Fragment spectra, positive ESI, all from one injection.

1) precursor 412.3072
79.0546 13 C6H7+
84.0782 7
85.0284 100 C4H5O2+
86.0319 6
91.0546 7 C7H7+
93.0711 14 C7H9+
95.0864 13 C7H11+
103.0410 6 C4H7O3+
123.0823 8 C8H11O+
131.0838 8
139.0777 8
144.0986 9
169.1028 7 C13H13+
412.3047 28 C23H42NO5+ (precursor)
Call: Composition C23H42NO5+; not identified further. Likely class: Fatty Acyls. Estimated probability 0.97. Retention time: 159 s.

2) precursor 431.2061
79.0553 6 C6H7+
81.0348 4 C5H5O+
85.0279 6 C4H5O2+
91.0545 20 C7H7+
105.0707 13 C8H9+
107.0856 81 C8H11+
109.0652 5 C7H9O+
119.0613 12
119.0859 100 C9H11+
120.0886 8
121.1004 4 C9H13+
123.0817 8 C8H11O+
133.0671 22 C9H9O+
135.0802 42 C9H11O+
Call: Composition C24H31O7+; not identified further. Estimated probability 0.98. Retention time: 166 s.

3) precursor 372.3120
79.0548 11 C6H7+
81.0706 6 C6H9+
85.0291 100 C4H5O2+
86.0967 5 C5H12N+
91.0533 8 C7H7+
95.0841 6 C7H11+
105.0688 8 C8H9+
123.0812 12 C8H11O+
124.9989 5
129.0704 12 C10H9+
181.1050 5
193.1019 7
313.2353 6 C18H33O4+ (loss of C3H9N)
372.3136 12 C21H42NO4+ (precursor)
Call: Composition C21H42NO4+; not identified further. Estimated probability 0.95. Retention time: 169 s.

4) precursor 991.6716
86.0965 21 C5H12N+
104.1075 35 C5H14NO+
125.0008 11
184.0740 100
185.0771 6
496.3428 28
497.3416 5
Call: Composition C48H101N2O14P2+; not identified further. Likely class: Glycerophospholipids. Estimated probability 0.98. Retention time: 179 s.

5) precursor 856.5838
86.0969 31 C5H12N+
124.9997 17
146.9823 10 C2H5NaO4P+
184.0747 100
673.5192 6
797.5109 5 C45H75NaO8P+ (loss of C3H9N)
856.5852 5 C48H84NNaO8P+ (precursor)
Call: Composition C48H84NNaO8P+; not identified further. Likely class: Glycerophospholipids. Another ion of the same compound would help confirm this. Estimated probability 0.93. Retention time: 355 s.

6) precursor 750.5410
79.0553 22 C6H7+
81.0709 24 C6H9+
86.0973 29 C5H12N+
91.0543 33 C7H7+
93.0695 19 C7H9+
95.0865 24 C7H11+
105.0701 15 C8H9+
125.0001 19
184.0749 100
385.2747 36
386.2782 13
387.2896 34 C25H39O3+
746.8453 15
747.8513 19
Call: Best ion formula, uncertain: C43H77NO7P+. Likely class: Glycerophospholipids. Estimated probability 0.64. Retention time: 370 s.

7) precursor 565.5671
85.1023 5 C6H13+
96.0824 5 C6H10N+
254.2852 5 C17H36N+
264.2700 22 C18H34N+
281.2959 7 C18H37N2+
282.2409 6 C17H32NO2+
282.2809 100 C18H36NO+
283.2825 33
299.3035 6 C18H39N2O+
309.3282 12 C20H41N2+
310.3134 86 C20H40NO+
311.3158 27
327.3412 6 C20H43N2O+
492.5384 5
Call: Likely formula C36H72N2O2 ([M+H]+, ion C36H73N2O2+). Likely class: Fatty Acyls. Estimated probability 0.95. Retention time: 404 s.
Candidates for C36H72N2O2 [M+H]+, with the chance of each: 0.58 N-[2-(hexadecanoylamino)ethyl]octadecanamide, CCCCCCCCCCCCCCCCCC(=O)NCCNC(=O)CCCCCCCCCCCCCCC | 0.42 none of these

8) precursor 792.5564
79.0549 6 C6H7+
81.0695 6 C6H9+
86.0967 30 C5H12N+
91.0544 9 C7H7+
93.0699 5 C7H9+
95.0856 6 C7H11+
124.9999 20
184.0743 100
185.0772 9
651.5361 7 C43H71O4+
653.5478 5
Call: The ion is best explained as C45H79NO8P+. Retention time: 454 s.

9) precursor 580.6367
86.0974 19 C5H12N+
95.0836 14
121.1034 16
184.0789 27
254.2847 84 C17H36N+
255.2922 35
268.2984 16 C18H38N+
282.3141 88 C19H40N+
283.3216 9
338.3441 12
464.5182 10 C32H66N+
492.5542 100 C34H70N+ (loss of C5H12O)
493.5515 21
580.6362 53 C39H82NO+ (precursor)
Call: Composition C39H82NO+; not identified further. Likely class: Organonitrogen compounds. Estimated probability 1.00. Retention time: 504 s.

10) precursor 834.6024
86.0963 20 C5H12N+
125.0001 15
184.0741 100
185.0778 6
Call: Lipid PC 40:6 (C48H84NO8P, [M+H]+); chains and positions are not fixed. Estimated probability 0.97. Retention time: 523 s.

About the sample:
Source: Mus musculus
Instrument: maXis
Study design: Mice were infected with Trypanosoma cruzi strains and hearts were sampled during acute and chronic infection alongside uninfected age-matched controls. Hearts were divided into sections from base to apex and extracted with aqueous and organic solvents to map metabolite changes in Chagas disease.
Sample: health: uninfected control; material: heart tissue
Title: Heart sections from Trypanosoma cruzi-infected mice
